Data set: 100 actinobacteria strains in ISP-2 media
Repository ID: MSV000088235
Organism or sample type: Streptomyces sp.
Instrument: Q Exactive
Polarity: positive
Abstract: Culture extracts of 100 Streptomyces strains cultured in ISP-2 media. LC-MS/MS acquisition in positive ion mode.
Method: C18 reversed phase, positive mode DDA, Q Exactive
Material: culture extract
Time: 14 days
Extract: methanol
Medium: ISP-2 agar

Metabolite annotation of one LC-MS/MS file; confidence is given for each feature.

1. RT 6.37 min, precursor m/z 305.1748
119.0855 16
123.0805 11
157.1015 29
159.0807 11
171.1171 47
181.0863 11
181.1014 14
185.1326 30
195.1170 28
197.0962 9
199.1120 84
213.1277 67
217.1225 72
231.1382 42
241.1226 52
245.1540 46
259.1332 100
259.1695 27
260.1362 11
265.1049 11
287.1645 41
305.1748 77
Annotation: Composition C18H25O4+; not identified further. (p = 1.00).
Peak formulas, by exact mass: 119.0855 C9H11+ (C9H14O4 lost) | 123.0805 C8H11O+ (C10H14O3 lost) | 157.1015 C12H13+ (C6H12O4 lost) | 159.0807 C11H11O+ (C7H14O3 lost) | 171.1171 C13H15+ (C5H10O4 lost) | 181.0863 C10H13O3+ (C8H12O lost) | 185.1326 C14H17+ (C4H8O4 lost) | 195.1170 C15H15+ (C3H10O4 lost) | 199.1120 C14H15O+ (C4H10O3 lost) | 213.1277 C15H17O+ (C3H8O3 lost) | 217.1225 C14H17O2+ (C4H8O2 lost) | 231.1382 C15H19O2+ (C3H6O2 lost) | 241.1226 C16H17O2+ (C2H8O2 lost) | 245.1540 C16H21O2+ (C2H4O2 lost) | 259.1332 C16H19O3+ (C2H6O lost) | 259.1695 C17H23O2+ (CH2O2 lost) | 287.1645 C18H23O3+ (H2O lost) | 305.1748 C18H25O4+ precursor

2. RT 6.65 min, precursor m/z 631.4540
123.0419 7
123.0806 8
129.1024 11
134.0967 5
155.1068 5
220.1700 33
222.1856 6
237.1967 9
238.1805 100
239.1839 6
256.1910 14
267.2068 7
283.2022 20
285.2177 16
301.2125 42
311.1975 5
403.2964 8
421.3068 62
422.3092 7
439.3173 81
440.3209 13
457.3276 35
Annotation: C33H63N2O9+; most likely C33H62N2O9 as [M+H]+. No structure assigned. Likely class: Carboxylic acids and derivatives. (p = 0.99).
Peak formulas, by exact mass: 123.0806 C8H11O+ | 129.1024 C6H13N2O+ | 134.0967 C9H12N+ | 155.1068 C9H15O2+ | 220.1700 C14H22NO+ | 222.1856 C14H24NO+ | 237.1967 C14H25N2O+ | 238.1805 C14H24NO2+ | 256.1910 C14H26NO3+ | 267.2068 C15H27N2O2+ | 283.2022 C15H27N2O3+ | 285.2177 C15H29N2O3+ | 301.2125 C15H29N2O4+ | 311.1975 C16H27N2O4+ | 439.3173 C24H43N2O5+ (C9H20O4 lost) | 457.3276 C24H45N2O6+ (C9H18O3 lost)

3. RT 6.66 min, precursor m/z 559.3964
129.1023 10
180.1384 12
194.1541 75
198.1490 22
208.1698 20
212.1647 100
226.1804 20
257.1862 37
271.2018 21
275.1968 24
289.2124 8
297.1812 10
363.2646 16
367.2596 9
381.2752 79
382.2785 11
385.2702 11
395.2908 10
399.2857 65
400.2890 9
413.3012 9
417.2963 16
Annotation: C29H55N2O8+; most likely C29H54N2O8 as [M+H]+. No structure assigned. Likely class: Carboxylic acids and derivatives. (p = 0.99).
Peak formulas, by exact mass: 129.1023 C6H13N2O+ | 180.1384 C11H18NO+ | 194.1541 C12H20NO+ | 198.1490 C11H20NO2+ | 208.1698 C13H22NO+ | 212.1647 C12H22NO2+ | 226.1804 C13H24NO2+ | 257.1862 C13H25N2O3+ | 271.2018 C14H27N2O3+ | 275.1968 C13H27N2O4+ | 289.2124 C14H29N2O4+ | 297.1812 C15H25N2O4+ | 367.2596 C20H35N2O4+ (C9H20O4 lost) | 381.2752 C21H37N2O4+ (C8H18O4 lost) | 385.2702 C20H37N2O5+ (C9H18O3 lost) | 395.2908 C22H39N2O4+ (C7H16O4 lost) | 399.2857 C21H39N2O5+ (C8H16O3 lost) | 413.3012 C22H41N2O5+ (C7H14O3 lost) | 417.2963 C21H41N2O6+ (C8H14O2 lost)

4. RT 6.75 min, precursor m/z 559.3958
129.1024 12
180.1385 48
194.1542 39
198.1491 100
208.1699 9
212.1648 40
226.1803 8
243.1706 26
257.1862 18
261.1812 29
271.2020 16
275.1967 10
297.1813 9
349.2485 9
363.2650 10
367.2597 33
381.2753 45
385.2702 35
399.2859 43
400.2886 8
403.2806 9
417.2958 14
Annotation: C29H55N2O8+; most likely C29H54N2O8 as [M+H]+. No structure assigned. Likely class: Carboxylic acids and derivatives. (p = 0.99).
Peak formulas, by exact mass: 129.1024 C6H13N2O+ | 180.1385 C11H18NO+ | 194.1542 C12H20NO+ | 198.1491 C11H20NO2+ | 208.1699 C13H22NO+ | 212.1648 C12H22NO2+ | 226.1803 C13H24NO2+ | 243.1706 C12H23N2O3+ | 257.1862 C13H25N2O3+ | 261.1812 C12H25N2O4+ | 271.2020 C14H27N2O3+ | 275.1967 C13H27N2O4+ | 297.1813 C15H25N2O4+ | 367.2597 C20H35N2O4+ (C9H20O4 lost) | 381.2753 C21H37N2O4+ (C8H18O4 lost) | 385.2702 C20H37N2O5+ (C9H18O3 lost) | 399.2859 C21H39N2O5+ (C8H16O3 lost) | 403.2806 C20H39N2O6+ (C9H16O2 lost) | 417.2958 C21H41N2O6+ (C8H14O2 lost)

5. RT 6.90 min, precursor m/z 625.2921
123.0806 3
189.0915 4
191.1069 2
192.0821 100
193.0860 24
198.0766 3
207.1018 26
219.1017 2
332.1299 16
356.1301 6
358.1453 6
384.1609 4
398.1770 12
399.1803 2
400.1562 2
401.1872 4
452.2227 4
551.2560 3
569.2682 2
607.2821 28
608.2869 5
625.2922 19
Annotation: Ion C34H42FN2O8+; neutral C34H41FN2O8, RDBE 15; structure open.
Peak formulas, by exact mass: 192.0821 C11H11FNO+ | 607.2821 C34H40FN2O7+ (H2O lost) | 625.2922 C34H42FN2O8+ precursor

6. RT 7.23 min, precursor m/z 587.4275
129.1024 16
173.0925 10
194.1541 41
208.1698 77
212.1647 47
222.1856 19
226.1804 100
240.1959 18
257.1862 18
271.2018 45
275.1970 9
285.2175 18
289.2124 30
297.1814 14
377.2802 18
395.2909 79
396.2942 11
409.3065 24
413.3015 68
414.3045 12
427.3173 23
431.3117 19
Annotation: C31H59N2O8+; most likely C31H58N2O8 as [M+H]+. No structure assigned. (p = 1.00).
Peak formulas, by exact mass: 129.1024 C6H13N2O+ | 173.0925 C7H13N2O3+ | 194.1541 C12H20NO+ | 208.1698 C13H22NO+ | 212.1647 C12H22NO2+ | 222.1856 C14H24NO+ | 226.1804 C13H24NO2+ | 240.1959 C14H26NO2+ | 257.1862 C13H25N2O3+ | 271.2018 C14H27N2O3+ | 275.1970 C13H27N2O4+ | 285.2175 C15H29N2O3+ | 289.2124 C14H29N2O4+ | 297.1814 C15H25N2O4+ | 395.2909 C22H39N2O4+ (C9H20O4 lost) | 409.3065 C23H41N2O4+ (C8H18O4 lost) | 413.3015 C22H41N2O5+ (C9H18O3 lost) | 427.3173 C23H43N2O5+ (C8H16O3 lost) | 431.3117 C22H43N2O6+ (C9H16O2 lost)

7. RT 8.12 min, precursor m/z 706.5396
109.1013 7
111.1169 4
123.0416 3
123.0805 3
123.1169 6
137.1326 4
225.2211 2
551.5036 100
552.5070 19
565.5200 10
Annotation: C38H76NO8P, [M+H]+: PC 30:0 or an isomer (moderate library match). Sum composition; the individual chains are not resolved. Class: phosphatidylcholine.
Peak formulas, by exact mass: 109.1013 C8H13+ | 111.1169 C8H15+ | 123.1169 C9H15+ | 137.1326 C10H17+ | 551.5036 C35H67O4+ (C3H10NO4P lost)

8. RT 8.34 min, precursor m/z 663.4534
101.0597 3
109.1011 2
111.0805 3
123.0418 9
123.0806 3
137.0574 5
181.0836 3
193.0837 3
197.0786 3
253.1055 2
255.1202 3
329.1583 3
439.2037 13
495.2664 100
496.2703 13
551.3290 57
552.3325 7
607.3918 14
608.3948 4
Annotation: [M+H]+ of C42H63O4P. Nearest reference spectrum Tris(2,4-di-tert-butylphenyl)phosphate, CC(C)(C)c1ccc(OP(=O)(Oc2ccc(C(C)(C)C)cc2C(C)(C)C)Oc2ccc(C(C)(C)C)cc2C(C)(C)C)c(C(C)(C)C)c1; the fit is partial, so an isomer is as likely.
Peak formulas, by exact mass: 439.2037 C26H32O4P+ | 495.2664 C30H40O4P+ (C12H24 lost) | 551.3290 C34H48O4P+ (C8H16 lost) | 607.3918 C38H56O4P+ (C4H8 lost)

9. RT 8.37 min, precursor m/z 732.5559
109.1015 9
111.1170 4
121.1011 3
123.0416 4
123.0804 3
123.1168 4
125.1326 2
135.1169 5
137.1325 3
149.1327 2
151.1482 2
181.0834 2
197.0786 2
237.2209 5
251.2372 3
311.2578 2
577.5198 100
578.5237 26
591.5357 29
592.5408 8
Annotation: Composition C40H79NO8P+; not identified further. Likely class: Glycerophospholipids. (p = 0.99).
Peak formulas, by exact mass: 109.1015 C8H13+ | 123.1168 C9H15+ | 135.1169 C10H15+ | 237.2209 C16H29O+ | 577.5198 C37H69O4+ (C3H10NO4P lost) | 591.5357 C38H71O4+ (C2H8NO4P lost)

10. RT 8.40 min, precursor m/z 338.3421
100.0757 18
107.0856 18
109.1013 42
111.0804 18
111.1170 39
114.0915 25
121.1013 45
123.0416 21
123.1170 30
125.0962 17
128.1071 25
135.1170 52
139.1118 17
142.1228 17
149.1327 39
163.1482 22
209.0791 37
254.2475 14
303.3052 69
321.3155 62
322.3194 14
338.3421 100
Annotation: [M+H]+ of C22H43NO. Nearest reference: FA 22:1 amide; the fit is partial.
Peak formulas, by exact mass: 109.1013 C8H13+ | 111.1170 C8H15+ | 114.0915 C6H12NO+ | 121.1013 C9H13+ | 123.1170 C9H15+ | 128.1071 C7H14NO+ | 135.1170 C10H15+ | 139.1118 C9H15O+ (C13H29N lost) | 142.1228 C8H16NO+ (C14H28 lost) | 149.1327 C11H17+ (C11H27NO lost) | 163.1482 C12H19+ (C10H25NO lost) | 254.2475 C16H32NO+ (C6H12 lost) | 303.3052 C22H39+ (H2O + NH3 lost) | 321.3155 C22H41O+ (NH3 lost) | 338.3421 C22H44NO+ precursor

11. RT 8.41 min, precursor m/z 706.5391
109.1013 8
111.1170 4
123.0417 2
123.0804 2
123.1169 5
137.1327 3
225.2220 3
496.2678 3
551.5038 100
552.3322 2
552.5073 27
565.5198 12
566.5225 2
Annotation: C38H76NO8P, [M+H]+: PC 30:0 or an isomer (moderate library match). Belongs to phosphatidylcholine.
Peak formulas, by exact mass: 109.1013 C8H13+ | 111.1170 C8H15+ | 123.1169 C9H15+ | 137.1327 C10H17+ | 551.5038 C35H67O4+ (C3H10NO4P lost)

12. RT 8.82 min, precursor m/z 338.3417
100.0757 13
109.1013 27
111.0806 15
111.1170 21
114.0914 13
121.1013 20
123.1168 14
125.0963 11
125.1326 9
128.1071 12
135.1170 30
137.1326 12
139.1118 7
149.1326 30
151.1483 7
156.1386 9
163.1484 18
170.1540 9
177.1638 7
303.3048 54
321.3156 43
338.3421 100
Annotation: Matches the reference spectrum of FA 22:1 amide: C22H43NO, ion [M+H]+. The chain is known only by its carbons and double bonds. (fatty acid amide).
Peak formulas, by exact mass: 109.1013 C8H13+ | 111.1170 C8H15+ | 114.0914 C6H12NO+ | 121.1013 C9H13+ | 123.1168 C9H15+ | 125.1326 C9H17+ | 128.1071 C7H14NO+ | 135.1170 C10H15+ | 137.1326 C10H17+ | 139.1118 C9H15O+ (C13H29N lost) | 149.1326 C11H17+ (C11H27NO lost) | 151.1483 C11H19+ (C11H25NO lost) | 156.1386 C9H18NO+ (C13H26 lost) | 163.1484 C12H19+ (C10H25NO lost) | 170.1540 C10H20NO+ (C12H24 lost) | 177.1638 C13H21+ (C9H23NO lost) | 303.3048 C22H39+ (H2O + NH3 lost) | 321.3156 C22H41O+ (NH3 lost) | 338.3421 C22H44NO+ precursor

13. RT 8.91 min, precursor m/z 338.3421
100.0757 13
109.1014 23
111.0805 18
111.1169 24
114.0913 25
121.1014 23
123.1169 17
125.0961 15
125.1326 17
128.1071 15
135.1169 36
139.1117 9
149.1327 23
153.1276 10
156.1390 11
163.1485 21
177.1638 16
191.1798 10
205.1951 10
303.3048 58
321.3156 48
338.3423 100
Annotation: Lipid FA 22:1 amide (C22H43NO, [M+H]+); chains and positions are not fixed. (p = 0.95).
Peak formulas, by exact mass: 100.0757 C5H10NO+ | 109.1014 C8H13+ | 111.0805 C7H11O+ | 111.1169 C8H15+ | 114.0913 C6H12NO+ | 121.1014 C9H13+ | 123.1169 C9H15+ | 125.0961 C8H13O+ | 125.1326 C9H17+ | 128.1071 C7H14NO+ | 135.1169 C10H15+ | 139.1117 C9H15O+ (C13H29N lost) | 149.1327 C11H17+ (C11H27NO lost) | 153.1276 C10H17O+ (C12H27N lost) | 156.1390 C9H18NO+ (C13H26 lost) | 163.1485 C12H19+ (C10H25NO lost) | 177.1638 C13H21+ (C9H23NO lost) | 303.3048 C22H39+ (H2O + NH3 lost) | 321.3156 C22H41O+ (NH3 lost) | 338.3423 C22H44NO+ precursor

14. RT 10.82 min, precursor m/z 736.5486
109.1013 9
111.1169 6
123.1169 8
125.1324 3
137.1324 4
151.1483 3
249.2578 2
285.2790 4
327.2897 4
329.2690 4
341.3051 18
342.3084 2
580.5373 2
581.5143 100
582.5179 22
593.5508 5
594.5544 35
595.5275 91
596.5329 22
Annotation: Composition C39H79NO9P+; not identified further. (p = 0.95).
Peak formulas, by exact mass: 109.1013 C8H13+ | 111.1169 C8H15+ | 123.1169 C9H15+ | 285.2790 C18H37O2+ | 327.2897 C20H39O3+ | 341.3051 C21H41O3+ | 581.5143 C36H69O5+ (C3H10NO4P lost) | 593.5508 C38H73O4+ (CH6NO5P lost) | 595.5275 C37H71O5+ (C2H8NO4P lost)
